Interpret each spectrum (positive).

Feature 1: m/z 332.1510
MAIN PEAKS, over 25%: 149.0610 [C9H9O2+]
OTHER PEAKS, up to 25%: 105.0347 [C7H5O+ benzoyl], 150.0640
-> [M+NH4]+ of C18H18O5: Diethylene glycol dibenzoate, O=C(OCCOCCOC(=O)c1ccccc1)c1ccccc1. Class: Benzene and substituted derivatives. RT 1.2 min.
Ranked candidates for C18H18O5 [M+NH4]+: 97% Diethylene glycol dibenzoate, O=C(OCCOCCOC(=O)c1ccccc1)c1ccccc1 | 3% none of these

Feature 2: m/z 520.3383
MAIN PEAKS, over 25%: 89.0609 [C4H9O2+], 133.0883, 177.1156, 337.1066, 503.3150
OTHER PEAKS, up to 25%: 87.0461 [C4H7O2+], 90.0662, 131.0729, 134.0903, 135.0976, 181.0533, 207.1010 [C12H15O3+], 215.0282, 219.1054, 221.1432, 239.1567, 265.1453 [C15H21O4+], 265.1674, 267.1603 [C15H23O4+], 281.1385 [C15H21O5+], 283.1534 [C15H23O5+], 291.1198, 293.1441, 295.1531, 323.1503, 504.3159, 517.2346, 520.3346 [C22H50NO12+ precursor]
-> The ion is C22H50NO12+. Class: Organooxygen compounds. RT 3.2 min.

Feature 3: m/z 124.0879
MAIN PEAKS, over 25%: 83.0619 [C4H7N2+ loss of C2H3N], 124.0865 [C6H10N3+ precursor]
OTHER PEAKS, up to 25%: 62.9302, 80.0501 [C5H6N+ loss of CH4N2], 106.0650, 107.0608 [C6H7N2+ loss of NH3], 109.0777, 121.0885, 122.0964
-> The ion is C6H10N3+. RT 12.2 min.

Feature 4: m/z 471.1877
MAIN PEAKS, over 25%: 234.0906, 471.1894 [C20H32NaO11+ precursor]
OTHER PEAKS, up to 25%: 149.0614 [C9H9O2+], 185.0442, 215.0254, 259.0831 [C11H15O7+], 283.1574 [C15H23O5+], 441.1792 [C19H30NaO10+ loss of CH2O], 469.2009
-> C20H32NaO11+; most likely C20H32O11 as [M+Na]+. No structure assigned. RT 2.8 min.
Ranked candidates for C20H32O11 [M+Na]+: 17% COc1cc(OC(CO)COC2OC(CO)C(O)C(O)C2O)c(OC)cc1CCCO | 13% COc1cc(CCCO)cc(OC)c1OC(CO)COC1OC(CO)C(O)C(O)C1O (in silico) | 70% none of these

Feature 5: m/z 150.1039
MAIN PEAKS, over 25%: 83.0614 [C4H7N2+ loss of C4H5N], 91.0550 [C7H7+ loss of CH5N3], 94.0664 [C6H8N+ loss of C2H4N2], 95.0625, 96.0810 [C6H10N+ loss of C2H2N2], 105.0448 [C6H5N2+ loss of C2H7N], 107.0753, 109.0770 [C6H9N2+ loss of C2H3N], 110.0662, 110.0846, 111.0931 [C6H11N2+ loss of C2HN], 120.0794, 121.0774 [C7H9N2+ loss of CH3N], 122.0965, 123.0931 [C7H11N2+ loss of HCN], 123.9662, 132.0808, 133.0769 [C8H9N2+ loss of NH3], 134.0705 [C7H8N3+ loss of CH4], 135.0927, 136.0974, 148.0881, 150.1047 [C8H12N3+ precursor]
OTHER PEAKS, up to 25%: 64.9222, 92.0557, 117.0598, 125.1077, 137.0982
-> The ion is C8H12N3+. RT 12.2 min.

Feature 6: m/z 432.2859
MAIN PEAKS, over 25%: 89.0614 [C4H9O2+], 133.0882
OTHER PEAKS, up to 25%: 87.0433 [C4H7O2+], 107.0731, 134.0915, 163.0692, 177.1162, 178.1179, 213.0466, 221.1390 [C10H21O5+], 231.0565, 249.0718, 275.0746, 327.1991 [C14H31O8+], 415.2590 [C18H39O10+ loss of NH3], 416.2606
-> The ion is C18H42NO10+. Class: Organooxygen compounds. RT 3.0 min.

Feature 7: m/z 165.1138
MAIN PEAKS, over 25%: 83.0621 [C4H7N2+ loss of C4H6N2], 124.0876 [C6H10N3+ loss of C2H3N], 148.0878 [C8H10N3+ loss of NH3]
OTHER PEAKS, up to 25%: 82.0643, 95.0616 [C5H7N2+ loss of C3H6N2], 105.0425, 107.0635, 108.0534, 109.0783, 121.0754 [C7H9N2+ loss of CH4N2], 122.0733 [C6H8N3+ loss of C2H5N], 123.0907 [C7H11N2+ loss of CH2N2], 125.0838 [C5H9N4+ loss of C3H4], 135.0920, 136.1001, 137.0931, 147.0923, 149.0809 [C7H9N4+ loss of CH4], 163.0980, 165.1102
-> The ion is C8H13N4+. RT 12.2 min.

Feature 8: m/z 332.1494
MAIN PEAKS, over 25%: 149.0605 [C9H9O2+]
OTHER PEAKS, up to 25%: 105.0346 [C7H5O+ benzoyl], 150.0643
-> [M+NH4]+ of C18H18O5: Diethylene glycol dibenzoate, O=C(OCCOCCOC(=O)c1ccccc1)c1ccccc1. Class: Benzene and substituted derivatives. RT 0.1 min.
Ranked candidates for C18H18O5 [M+NH4]+: 97% Diethylene glycol dibenzoate, O=C(OCCOCCOC(=O)c1ccccc1)c1ccccc1 | 3% none of these

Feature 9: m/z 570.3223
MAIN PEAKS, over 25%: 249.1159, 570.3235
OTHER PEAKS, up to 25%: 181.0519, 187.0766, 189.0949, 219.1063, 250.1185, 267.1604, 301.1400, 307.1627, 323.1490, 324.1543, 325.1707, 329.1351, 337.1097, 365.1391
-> No annotation. RT 3.3 min.

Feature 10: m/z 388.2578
MAIN PEAKS, over 25%: 89.0615 [C4H9O2+], 133.0885, 177.1162
OTHER PEAKS, up to 25%: 87.0459 [C4H7O2+], 215.0286, 221.1392, 239.1529, 371.2345
-> The ion is C16H38NO9+. Class: Organooxygen compounds. RT 2.8 min.

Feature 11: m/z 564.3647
MAIN PEAKS, over 25%: 89.0612 [C4H9O2+], 133.0880 [C6H13O3+], 177.1152, 337.1071, 547.3378 [C24H51O13+ loss of NH3]
OTHER PEAKS, up to 25%: 87.0453 [C4H7O2+], 90.0663, 107.0732, 131.0737, 134.0931, 175.1048, 178.1163, 181.0525, 221.1397 [C10H21O5+], 249.1157, 251.1320, 267.1603 [C15H23O4+], 279.1234 [C15H19O5+], 283.1573, 307.1559 [C17H23O5+], 321.1326, 321.1730, 323.1514, 338.1114, 365.1429, 503.3140, 548.3452, 564.3621 [C24H54NO13+ precursor]
-> The ion is C24H54NO13+. RT 3.3 min.

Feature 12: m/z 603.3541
MAIN PEAKS, over 25%: 125.1004, 171.1085, 189.1191, 227.1349, 365.1470 [C17H17N8O2+], 397.2339, 415.2445
OTHER PEAKS, up to 25%: 97.1049, 107.0889, 126.1044, 143.1117, 153.0968, 154.0968, 190.1205, 228.1404, 245.1473, 261.1171 [C13H14FN4O+], 337.1179, 366.1510, 379.2222, 380.2245, 398.2363, 416.2492, 549.3262, 567.3305, 585.3403 [C33H42FN8O+ loss of H2O], 586.3479, 601.3848
-> Formula C33H43FN8O2 ([M+H]+), rings plus double bonds: 16. No structure assigned. RT 5.8 min.

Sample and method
Species: Homo sapiens
Mass spectrometer: maXis
Study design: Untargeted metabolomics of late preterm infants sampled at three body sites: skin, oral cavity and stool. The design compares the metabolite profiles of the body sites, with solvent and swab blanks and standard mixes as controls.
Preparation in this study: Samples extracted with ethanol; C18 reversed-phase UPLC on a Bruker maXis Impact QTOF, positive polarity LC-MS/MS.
Sample metadata: method: C18 RP-UPLC maXis Impact positive mode; clinical group: healthy late preterm infant; material: skin swab
